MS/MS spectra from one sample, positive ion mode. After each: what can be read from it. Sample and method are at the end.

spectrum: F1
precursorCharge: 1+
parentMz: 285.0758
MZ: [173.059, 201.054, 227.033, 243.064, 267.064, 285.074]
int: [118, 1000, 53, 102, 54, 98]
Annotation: Ion C16H13O5+, likely [M+H]+ of C16H12O5; structure open. tR 24.5 min.
Structure candidates for C16H12O5 [M+H]+, most likely first: 0.36 5-[(4-hydroxy-6-oxopyran-2-yl)methyl]-2-methylchromen-4-one, Cc1cc(=O)c2c(Cc3cc(O)cc(=O)o3)cccc2o1 | 0.12 Dehydromutactin, Cc1cc(O)c2c(O)cccc2c1-c1cc(O)cc(=O)o1 | 0.52 something else

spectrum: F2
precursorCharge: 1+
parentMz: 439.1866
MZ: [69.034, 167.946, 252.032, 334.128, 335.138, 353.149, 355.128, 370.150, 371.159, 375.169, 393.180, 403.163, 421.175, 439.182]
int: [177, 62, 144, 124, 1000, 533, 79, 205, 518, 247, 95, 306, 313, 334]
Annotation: Ion C24H27N2O6+, likely [M+H]+ of C24H26N2O6; structure open. tR 24.6 min.

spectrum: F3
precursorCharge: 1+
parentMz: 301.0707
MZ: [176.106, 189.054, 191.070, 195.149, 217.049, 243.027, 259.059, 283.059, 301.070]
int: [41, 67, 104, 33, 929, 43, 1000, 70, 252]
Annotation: Ion formula C16H13O6+; adduct and structure open. tR 24.6 min.

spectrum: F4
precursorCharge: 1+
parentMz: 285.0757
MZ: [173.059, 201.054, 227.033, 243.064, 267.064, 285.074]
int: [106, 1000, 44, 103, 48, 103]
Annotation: Ion C16H13O5+, likely [M+H]+ of C16H12O5; structure open. tR 24.6 min.
Structure candidates for C16H12O5 [M+H]+, most likely first: 0.36 5-[(4-hydroxy-6-oxopyran-2-yl)methyl]-2-methylchromen-4-one, Cc1cc(=O)c2c(Cc3cc(O)cc(=O)o3)cccc2o1 | 0.12 Dehydromutactin, Cc1cc(O)c2c(O)cccc2c1-c1cc(O)cc(=O)o1 | 0.52 something else

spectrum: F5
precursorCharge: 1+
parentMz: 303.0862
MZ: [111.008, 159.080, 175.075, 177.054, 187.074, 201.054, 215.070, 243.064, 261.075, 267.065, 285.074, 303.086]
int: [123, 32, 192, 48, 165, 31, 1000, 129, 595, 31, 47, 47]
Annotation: Ion C16H15O6+, likely [M+H]+ of C16H14O6; structure open. tR 24.6 min.

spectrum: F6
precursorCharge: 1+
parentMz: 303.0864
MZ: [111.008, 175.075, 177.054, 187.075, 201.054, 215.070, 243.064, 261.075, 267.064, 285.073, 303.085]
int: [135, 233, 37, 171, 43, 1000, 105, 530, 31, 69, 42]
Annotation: Ion C16H15O6+, likely [M+H]+ of C16H14O6; structure open. tR 24.5 min.

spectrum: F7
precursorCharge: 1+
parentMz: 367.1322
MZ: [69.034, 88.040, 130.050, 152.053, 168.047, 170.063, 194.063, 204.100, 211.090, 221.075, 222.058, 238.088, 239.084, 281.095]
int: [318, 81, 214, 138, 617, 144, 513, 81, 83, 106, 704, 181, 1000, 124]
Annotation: Ion C17H23N2O5S+, likely [M+H]+ of C17H22N2O5S; structure open. Class: Carboxylic acids and derivatives. tR 24.5 min.

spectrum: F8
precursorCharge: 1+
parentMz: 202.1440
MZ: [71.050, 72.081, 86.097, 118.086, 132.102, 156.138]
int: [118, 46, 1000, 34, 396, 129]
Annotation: Ion C10H20NO3+, likely [M+H]+ of C10H19NO3; structure open. Class: Carboxylic acids and derivatives. tR 24.5 min.

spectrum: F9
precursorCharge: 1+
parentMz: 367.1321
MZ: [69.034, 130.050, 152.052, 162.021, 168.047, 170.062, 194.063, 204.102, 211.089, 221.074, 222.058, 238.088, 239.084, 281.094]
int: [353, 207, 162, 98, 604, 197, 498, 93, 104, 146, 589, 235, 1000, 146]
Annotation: Ion C17H23N2O5S+, likely [M+H]+ of C17H22N2O5S; structure open. Class: Carboxylic acids and derivatives. tR 24.6 min.

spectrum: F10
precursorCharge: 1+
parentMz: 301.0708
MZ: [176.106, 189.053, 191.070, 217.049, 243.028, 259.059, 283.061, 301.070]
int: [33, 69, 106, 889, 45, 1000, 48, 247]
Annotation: Ion formula C16H13O6+; adduct and structure open. tR 24.5 min.

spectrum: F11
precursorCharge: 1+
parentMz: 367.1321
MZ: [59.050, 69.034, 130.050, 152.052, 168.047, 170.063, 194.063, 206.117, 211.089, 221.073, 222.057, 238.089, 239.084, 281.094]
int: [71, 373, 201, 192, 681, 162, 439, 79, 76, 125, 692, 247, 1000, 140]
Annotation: Ion C17H23N2O5S+, likely [M+H]+ of C17H22N2O5S; structure open. Class: Carboxylic acids and derivatives. tR 24.6 min.

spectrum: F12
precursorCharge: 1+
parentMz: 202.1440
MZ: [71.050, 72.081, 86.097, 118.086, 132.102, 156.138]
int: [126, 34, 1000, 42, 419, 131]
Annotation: Ion C10H20NO3+, likely [M+H]+ of C10H19NO3; structure open. Class: Carboxylic acids and derivatives. tR 24.6 min.

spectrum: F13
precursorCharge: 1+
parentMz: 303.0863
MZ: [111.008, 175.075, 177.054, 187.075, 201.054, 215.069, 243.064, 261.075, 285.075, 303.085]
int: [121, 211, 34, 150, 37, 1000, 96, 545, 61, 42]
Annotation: Ion C16H15O6+, likely [M+H]+ of C16H14O6; structure open. tR 24.6 min.

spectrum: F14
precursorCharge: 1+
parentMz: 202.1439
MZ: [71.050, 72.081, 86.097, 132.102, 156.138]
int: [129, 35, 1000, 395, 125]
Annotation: Ion C10H20NO3+, likely [M+H]+ of C10H19NO3; structure open. Class: Carboxylic acids and derivatives. tR 24.6 min.

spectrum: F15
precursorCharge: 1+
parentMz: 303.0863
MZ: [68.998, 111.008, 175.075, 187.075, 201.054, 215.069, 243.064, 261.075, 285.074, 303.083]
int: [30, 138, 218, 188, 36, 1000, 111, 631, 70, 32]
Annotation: Ion C16H15O6+, likely [M+H]+ of C16H14O6; structure open. tR 24.5 min.

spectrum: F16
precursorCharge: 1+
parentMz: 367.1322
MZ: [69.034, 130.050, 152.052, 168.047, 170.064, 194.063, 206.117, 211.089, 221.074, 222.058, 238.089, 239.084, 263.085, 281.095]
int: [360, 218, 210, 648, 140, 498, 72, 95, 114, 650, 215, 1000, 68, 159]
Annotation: Ion C17H23N2O5S+, likely [M+H]+ of C17H22N2O5S; structure open. Class: Carboxylic acids and derivatives. tR 24.5 min.

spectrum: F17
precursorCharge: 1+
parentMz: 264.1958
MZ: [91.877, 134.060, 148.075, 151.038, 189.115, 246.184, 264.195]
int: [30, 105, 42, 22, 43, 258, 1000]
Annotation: Ion C16H26NO2+, likely [M+H]+ of C16H25NO2; structure open. tR 24.5 min.

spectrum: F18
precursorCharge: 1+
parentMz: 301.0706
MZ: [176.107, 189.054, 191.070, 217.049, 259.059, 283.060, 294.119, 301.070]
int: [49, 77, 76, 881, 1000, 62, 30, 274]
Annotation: Ion formula C16H13O6+; adduct and structure open. tR 24.6 min.

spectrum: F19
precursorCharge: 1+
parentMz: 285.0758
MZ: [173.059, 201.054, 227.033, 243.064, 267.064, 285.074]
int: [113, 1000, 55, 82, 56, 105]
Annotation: Ion C16H13O5+, likely [M+H]+ of C16H12O5; structure open. tR 24.5 min.
Structure candidates for C16H12O5 [M+H]+, most likely first: 0.36 5-[(4-hydroxy-6-oxopyran-2-yl)methyl]-2-methylchromen-4-one, Cc1cc(=O)c2c(Cc3cc(O)cc(=O)o3)cccc2o1 | 0.12 Dehydromutactin, Cc1cc(O)c2c(O)cccc2c1-c1cc(O)cc(=O)o1 | 0.52 something else

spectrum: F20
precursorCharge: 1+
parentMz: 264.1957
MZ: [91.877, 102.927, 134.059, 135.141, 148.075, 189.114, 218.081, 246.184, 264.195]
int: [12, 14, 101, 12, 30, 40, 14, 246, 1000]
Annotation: Ion C16H26NO2+, likely [M+H]+ of C16H25NO2; structure open. tR 24.6 min.

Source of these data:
Source: Streptomyces coelicolor
Instrument: Diones UltiMate 3000
Preparation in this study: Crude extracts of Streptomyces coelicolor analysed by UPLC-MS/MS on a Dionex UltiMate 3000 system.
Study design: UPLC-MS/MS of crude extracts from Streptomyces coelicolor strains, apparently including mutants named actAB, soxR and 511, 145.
Dataset: Streptomyces data August 2019
Repository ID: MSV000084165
